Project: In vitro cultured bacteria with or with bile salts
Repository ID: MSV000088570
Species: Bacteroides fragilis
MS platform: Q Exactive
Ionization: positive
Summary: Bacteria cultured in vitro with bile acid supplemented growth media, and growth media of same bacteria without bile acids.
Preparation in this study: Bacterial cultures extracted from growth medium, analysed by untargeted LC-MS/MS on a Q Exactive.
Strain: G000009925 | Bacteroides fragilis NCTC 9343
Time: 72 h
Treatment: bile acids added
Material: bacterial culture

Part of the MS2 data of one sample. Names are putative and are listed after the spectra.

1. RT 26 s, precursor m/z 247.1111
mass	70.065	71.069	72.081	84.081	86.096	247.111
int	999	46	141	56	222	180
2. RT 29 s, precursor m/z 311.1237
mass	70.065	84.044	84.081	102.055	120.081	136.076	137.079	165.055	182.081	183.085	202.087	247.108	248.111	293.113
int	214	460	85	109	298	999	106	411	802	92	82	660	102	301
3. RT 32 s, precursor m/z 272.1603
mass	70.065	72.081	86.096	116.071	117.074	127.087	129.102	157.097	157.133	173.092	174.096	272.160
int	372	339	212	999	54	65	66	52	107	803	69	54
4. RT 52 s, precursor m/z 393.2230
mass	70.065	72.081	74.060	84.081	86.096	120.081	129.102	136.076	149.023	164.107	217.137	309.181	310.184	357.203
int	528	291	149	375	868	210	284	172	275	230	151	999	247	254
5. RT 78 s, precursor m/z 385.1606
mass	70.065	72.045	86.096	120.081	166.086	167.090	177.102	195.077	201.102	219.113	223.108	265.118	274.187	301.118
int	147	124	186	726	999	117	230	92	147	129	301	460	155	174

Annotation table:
1 (247.1111): Composition C10H19N2O3S+; not identified further. Class: Carboxylic acids and derivatives.
Assigned peaks: m/z 70.065 C4H8N+ | m/z 72.081 C4H10N+ | m/z 84.081 C5H10N+ | m/z 86.096 C5H12N+ | m/z 247.111 precursor
2 (311.1237): Neutral formula C14H18N2O6 ([M+H]+); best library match alpha-Glutamyl-Tyrosine, SMILES Oc1ccc(CC(N=C(O)C(N)CCC(=O)O)C(=O)O)cc1. Belongs to Organic acids and derivatives / Carboxylic acids and derivatives.
Assigned peaks: m/z 84.044 C4H6NO+ | m/z 84.081 C5H10N+ | m/z 102.055 C4H8NO2+ | m/z 120.081 C8H10N+ phenylalanine immonium | m/z 136.076 C8H10NO+ tyrosine immonium | m/z 165.055 C9H9O3+ | m/z 182.081 C9H12NO3+ | m/z 202.087 C12H12NO2+ | m/z 247.108 C13H15N2O3+ (loss of CH2O2 + H2O) | m/z 293.113 C14H17N2O5+ (loss of H2O)
3 (272.1603): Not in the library, but it fragments like H-Gly-Gly-Pro-OH (NCC(=O)NCC(=O)N1CCCC1C(=O)O) offset by +42.0470 = +C3H6. Likely C12H21N3O4, observed as [M+H]+. The scaffold is a hypothesis.
Assigned peaks: m/z 70.065 C4H8N+ | m/z 116.071 C5H10NO2+ | m/z 127.087 C6H11N2O+ | m/z 129.102 C6H13N2O+ | m/z 157.097 C7H13N2O2+ | m/z 173.092 C7H13N2O3+ (loss of C5H9NO) | m/z 272.160 precursor
4 (393.2230): Ion formula probably C17H33N2O8+. (p = 0.74).
Assigned peaks: m/z 70.065 C4H8N+ | m/z 72.081 C4H10N+ | m/z 74.060 C3H8NO+ | m/z 84.081 C5H10N+ | m/z 86.096 C5H12N+ | m/z 120.081 C8H10N+ | m/z 129.102 C6H13N2O+ | m/z 136.076 C8H10NO+ | m/z 149.023 C8H5O3+ | m/z 164.107 C10H14NO+ | m/z 309.181 C16H25N2O4+ (loss of CH8O4) | m/z 357.203 C17H29N2O6+ (loss of 2 H2O)
5 (385.1606): C17H25N2O8+; most likely C17H24N2O8 as [M+H]+. No structure assigned. Class: Carboxylic acids and derivatives. (p = 0.99).
Assigned peaks: m/z 70.065 C4H8N+ | m/z 72.045 C3H6NO+ | m/z 86.096 C5H12N+ | m/z 120.081 C8H10N+ | m/z 166.086 C9H12NO2+ | m/z 177.102 C10H13N2O+ | m/z 195.077 C9H11N2O3+ | m/z 201.102 C12H13N2O+ | m/z 219.113 C12H15N2O2+ | m/z 223.108 C11H15N2O3+ | m/z 265.118 C13H17N2O4+ | m/z 301.118 C16H17N2O4+ (loss of CH8O4)
Candidates for C17H24N2O8 [M+H]+, with the chance of each: O=C(CNC1OC(CO)C(O)C(O)C1O)NC(Cc1ccccc1)C(=O)O (in silico), p=0.15 | NCC(=O)NC(Cc1ccccc1)C(=O)OC1OC(CO)C(O)C(O)C1O (in silico), p=0.03 | not listed, p=0.82
